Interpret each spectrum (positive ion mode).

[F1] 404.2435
**Intense** 404.2432 [C23H34NO5+ precursor]
**Moderate** 102.0914 [C5H12NO+],135.0804 [C9H11O+],173.0961 [C12H13O+]
**Faint** 84.0809 [C5H10N+],107.0492 [C7H7O+],209.1172 [C12H17O3+],386.2333 [C23H32NO4+ loss of H2O]
Interpretation: C23H34NO5+; most likely C23H33NO5 as [M+H]+. No structure assigned. Likely class: Benzene and substituted derivatives. Elutes at 5.8 min.
Ranked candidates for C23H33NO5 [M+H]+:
CN(C)CC(O)COc1ccc(C(C)(C)c2ccc(OCC(O)CO)cc2)cc1 (in silico): 0.10
CCNCC(O)COc1ccc(C(C)(C)c2ccc(OCC(O)CO)cc2)cc1 (in silico): 0.09
not listed: 0.81

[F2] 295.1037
**Intense** 104.9829 [C3H5S2+]
**Moderate** 117.0911 [C6H13O2+],295.1030 [C12H23O4S2+ precursor]
**Faint** 89.0057 [C3H5OS+],115.0754 [C6H11O2+],119.0858 [C9H11+],145.0318 [C6H9O2S+],147.0475 [C6H11O2S+],161.0093 [C6H9OS2+],205.0890 [C9H17O3S+ loss of C3H6OS],231.1387,259.1330,277.1428
Interpretation: Composition C12H23O4S2+; not identified further. This ion alone may not settle the call. Elutes at 5.7 min.

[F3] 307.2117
**Intense** 75.0443 [C3H7O2+],115.0754 [C6H11O2+],117.0910 [C6H13O2+],133.0859 [C6H13O3+],307.2120 [C15H31O6+ precursor]
**Moderate** 97.0649 [C6H9O+],99.0805 [C6H11O+],113.0597 [C6H9O2+],134.0964,173.1175 [C9H17O3+],175.1331 [C9H19O3+],191.1277 [C9H19O4+]
**Faint** 81.0701 [C6H9+],85.0649 [C5H9O+],87.0443 [C4H7O2+],91.0389 [C3H7O3+],101.0962 [C6H13O+],157.1218 [C9H17O2+],233.1745 [C12H25O4+ loss of C3H6O2],243.1383,249.1704 [C12H25O5+ loss of C3H6O],289.1442
Interpretation: Composition C15H31O6+; not identified further. Elutes at 5.9 min.

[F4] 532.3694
**Intense** 115.0754 [C6H11O2+],117.0910 [C6H13O2+]
**Moderate** 75.0443 [C3H7O2+],83.0493 [C5H7O+],97.0649 [C6H9O+],113.0597 [C6H9O2+],127.0754 [C7H11O2+],131.0703 [C6H11O3+],133.0859 [C6H13O3+],147.0474,173.1172 [C9H17O3+],175.1329 [C9H19O3+],191.1277 [C9H19O4+],207.1227 [C9H19O5+],515.3431 [C24H51O11+ loss of NH3]
**Faint** 81.0701 [C6H9+],87.0442 [C4H7O2+],99.0804 [C6H11O+],129.0546 [C6H9O3+],141.0909 [C8H13O2+],149.0810 [C6H13O4+],189.1120 [C9H17O4+],205.0894,249.1697 [C12H25O5+],265.1647 [C12H25O6+],323.2066,341.2169 [C15H33O8+],497.2763
Interpretation: C24H54NO11+; most likely C24H50O11 as [M+NH4]+. No structure assigned. Elutes at 5.9 min.

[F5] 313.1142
**Intense** 104.9829
**Moderate** 117.0911 [C6H13O2+],179.0196 [C6H11O2S2+],295.1033 [C12H23O4S2+ loss of H2O]
**Faint** 89.0057 [C3H5OS+],115.0755 [C6H11O2+],161.0091 [C6H9OS2+]
Interpretation: C12H25O5S2+; most likely C12H24O5S2 as [M+H]+. No structure assigned. Elutes at 5.7 min.

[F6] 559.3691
**Intense** 83.0493 [C5H7O+],127.0753 [C7H11O2+]
**Moderate** 81.0700 [C6H9+],87.0441 [C4H7O2+],101.0597 [C5H9O2+],117.0910 [C6H13O2+],129.0909 [C7H13O2+],141.0909 [C8H13O2+],159.1016 [C8H15O3+]
**Faint** 75.0443 [C3H7O2+],85.0649 [C5H9O+],97.0648 [C6H9O+],99.0441 [C5H7O2+],109.0648 [C7H9O+],111.0804 [C7H11O+],115.0754 [C6H11O2+],133.0859 [C6H13O3+],157.0859 [C8H13O3+],217.1436 [C11H21O4+]
Interpretation: Composition C26H55O12+; not identified further. This ion alone may not settle the call. Elutes at 5.9 min.

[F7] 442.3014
**Intense** 83.0493 [C5H7O+],127.0754 [C7H11O2+]
**Moderate** 81.0701 [C6H9+],87.0442 [C4H7O2+],101.0598 [C5H9O2+],115.0754 [C6H11O2+],129.0910 [C7H13O2+],141.0910 [C8H13O2+],425.2746 [C20H41O9+ loss of NH3]
**Faint** 75.0443 [C3H7O2+],85.0649 [C5H9O+],97.0649 [C6H9O+],99.0441 [C5H7O2+],109.0649 [C7H9O+],111.0804 [C7H11O+],117.0910 [C6H13O2+],143.0704 [C7H11O3+],157.0861 [C8H13O3+],159.1017 [C8H15O3+],217.1435 [C11H21O4+]
Interpretation: C20H44NO9+; most likely C20H40O9 as [M+NH4]+. No structure assigned. Elutes at 5.6 min.

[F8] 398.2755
**Intense** 115.0754 [C6H11O2+]
**Moderate** 75.0444 [C3H7O2+],87.0442 [C4H7O2+],97.0649 [C6H9O+],113.0598 [C6H9O2+],117.0910 [C6H13O2+],133.0860 [C6H13O3+],173.1173 [C9H17O3+],381.2482 [C18H37O8+ loss of NH3]
**Faint** 83.0494 [C5H7O+],129.0546 [C6H9O3+],131.0704 [C6H11O3+],149.0810 [C6H13O4+],175.1331 [C9H19O3+],189.1121 [C9H17O4+],191.1279 [C9H19O4+],207.1226 [C9H19O5+],317.1387,363.1440,381.1530
Interpretation: C18H40NO8+; most likely C18H36O8 as [M+NH4]+. No structure assigned. Elutes at 5.7 min.

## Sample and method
Source given for the study: environmental samples
Acquired on: Q Exactive
Preparation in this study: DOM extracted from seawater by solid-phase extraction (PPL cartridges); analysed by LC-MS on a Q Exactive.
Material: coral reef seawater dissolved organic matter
Method: Q Exactive LC-MS
Extract: solid-phase extraction (PPL)
Setting: coral reef
Title: DOM - Curacao Coral Reef
